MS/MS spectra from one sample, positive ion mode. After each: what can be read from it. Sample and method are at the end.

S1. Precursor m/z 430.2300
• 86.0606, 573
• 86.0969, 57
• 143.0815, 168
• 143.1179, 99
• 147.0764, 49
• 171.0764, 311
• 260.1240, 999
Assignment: C18H32N5O7+; most likely C18H31N5O7 as [M+H]+. No structure assigned. Class: Carboxylic acids and derivatives. Retention 1.3 min.
Fragment ions: m/z 86.0606 C4H8NO+; m/z 86.0969 C5H12N+; m/z 143.0815 C6H11N2O2+; m/z 143.1179 C7H15N2O+; m/z 147.0764 C5H11N2O3+; m/z 171.0764 C7H11N2O3+; m/z 260.1240 C10H18N3O5+
Possible structures for C18H31N5O7 [M+H]+ (probability): CC(C)CC(NC(=O)CN)C(=O)N1CC(O)CC1C(=O)NCC(=O)NC(C)C(=O)O (in silico) (0.08); CCC(C)C(NC(=O)CN)C(=O)N1CC(O)CC1C(=O)NCC(=O)NC(C)C(=O)O (in silico) (0.03); none of these (0.89)

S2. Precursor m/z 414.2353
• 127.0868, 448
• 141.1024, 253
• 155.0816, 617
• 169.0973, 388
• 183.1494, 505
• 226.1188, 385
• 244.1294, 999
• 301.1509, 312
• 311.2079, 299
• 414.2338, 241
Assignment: C18H32N5O6+; most likely C18H31N5O6 as [M+H]+. No structure assigned. Class: Polypeptides. Retention 1.3 min.
Fragment ions: m/z 127.0868 C6H11N2O+; m/z 141.1024 C7H13N2O+; m/z 155.0816 C7H11N2O2+; m/z 169.0973 C8H13N2O2+; m/z 183.1494 C10H19N2O+; m/z 226.1188 C10H16N3O3+; m/z 244.1294 C10H18N3O4+; m/z 301.1509 C12H21N4O5+; m/z 311.2079 C15H27N4O3+; m/z 414.2338 C18H32N5O6+ (precursor)

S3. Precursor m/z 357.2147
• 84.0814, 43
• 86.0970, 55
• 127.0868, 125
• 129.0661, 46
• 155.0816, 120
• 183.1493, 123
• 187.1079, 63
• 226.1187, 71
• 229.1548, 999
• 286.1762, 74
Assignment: The ion is C16H29N4O5+. Class: Polypeptides. May be an in-source fragment. Retention 1.3 min.
Fragment ions: m/z 84.0814 C5H10N+; m/z 86.0970 C5H12N+; m/z 127.0868 C6H11N2O+; m/z 129.0661 C5H9N2O2+; m/z 155.0816 C7H11N2O2+; m/z 183.1493 C10H19N2O+; m/z 187.1079 C8H15N2O3+; m/z 226.1187 C10H16N3O3+; m/z 229.1548 C11H21N2O3+; m/z 286.1762 C13H24N3O4+ loss of C3H5NO

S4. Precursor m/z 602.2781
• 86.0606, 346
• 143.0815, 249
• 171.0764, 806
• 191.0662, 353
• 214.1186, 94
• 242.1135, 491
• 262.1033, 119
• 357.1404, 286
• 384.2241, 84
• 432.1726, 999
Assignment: C24H40N7O11+; most likely C24H39N7O11 as [M+H]+. No structure assigned. Retention 1.4 min.
Fragment ions: m/z 86.0606 C4H8NO+; m/z 143.0815 C6H11N2O2+; m/z 171.0764 C7H11N2O3+; m/z 191.0662 C6H11N2O5+; m/z 214.1186 C9H16N3O3+; m/z 242.1135 C10H16N3O4+; m/z 262.1033 C9H16N3O6+; m/z 432.1726 C16H26N5O9+

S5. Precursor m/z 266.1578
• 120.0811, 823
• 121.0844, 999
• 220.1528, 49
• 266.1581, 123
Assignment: Not annotated. Retention 1.4 min.

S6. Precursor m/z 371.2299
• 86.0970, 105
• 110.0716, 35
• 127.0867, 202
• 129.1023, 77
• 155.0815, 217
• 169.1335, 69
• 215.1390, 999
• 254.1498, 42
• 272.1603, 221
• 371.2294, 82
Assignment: C17H31N4O5+; most likely C17H30N4O5 as [M+H]+. No structure assigned. Class: Polypeptides. Retention 1.4 min.
Fragment ions: m/z 86.0970 C5H12N+; m/z 127.0867 C6H11N2O+; m/z 129.1023 C6H13N2O+; m/z 155.0815 C7H11N2O2+; m/z 169.1335 C9H17N2O+; m/z 215.1390 C10H19N2O3+; m/z 254.1498 C12H20N3O3+; m/z 272.1603 C12H22N3O4+ loss of C5H9NO; m/z 371.2294 C17H31N4O5+ (precursor)
Possible structures for C17H30N4O5 [M+H]+ (probability): CC(C)C(N)C(=O)NCC(=O)N1CCCC1C(=O)NC(C(=O)O)C(C)C (in silico) (0.22); none of these (0.78)

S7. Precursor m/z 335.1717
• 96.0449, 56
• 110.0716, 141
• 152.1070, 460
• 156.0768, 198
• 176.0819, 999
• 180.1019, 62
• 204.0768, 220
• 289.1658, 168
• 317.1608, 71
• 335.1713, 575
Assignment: The ion is C16H23N4O4+. Class: Carboxylic acids and derivatives. Retention 1.5 min.
Fragment ions: m/z 96.0449 C5H6NO+; m/z 110.0716 C5H8N3+; m/z 152.1070 C9H14NO+; m/z 156.0768 C6H10N3O2+; m/z 176.0819 C9H10N3O+; m/z 180.1019 C10H14NO2+; m/z 204.0768 C10H10N3O2+; m/z 289.1658 C15H21N4O2+ loss of CH2O2; m/z 317.1608 C16H21N4O3+ loss of H2O; m/z 335.1713 C16H23N4O4+ (precursor)

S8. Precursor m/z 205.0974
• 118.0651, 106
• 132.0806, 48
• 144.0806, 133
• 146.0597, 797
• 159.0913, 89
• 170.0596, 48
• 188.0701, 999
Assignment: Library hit: Tryptophan; C11H12N2O2; [M+H]+; C(N)(Cc1c[nH]c2ccccc12)C(=O)O. Could also be O=C(O)CNCc1c[nH]c2ccccc12. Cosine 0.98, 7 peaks. Retention 1.5 min.
Fragment ions: m/z 118.0651 C8H8N+ loss of C3H5NO2; m/z 132.0806 C9H10N+ loss of C2H3NO2; m/z 144.0806 C10H10N+ loss of CH3NO2; m/z 146.0597 C9H8NO+ loss of C2H5NO; m/z 159.0913 C10H11N2+ loss of CH2O2; m/z 170.0596 C11H8NO+ loss of H2O + NH3; m/z 188.0701 C11H10NO2+ loss of NH3

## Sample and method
Acquired on: Q Exactive
Run details: medium: iron-free medium; run type: medium control; extract: PPL SPE, not acidified; method: native ESI with post-column iron addition
Data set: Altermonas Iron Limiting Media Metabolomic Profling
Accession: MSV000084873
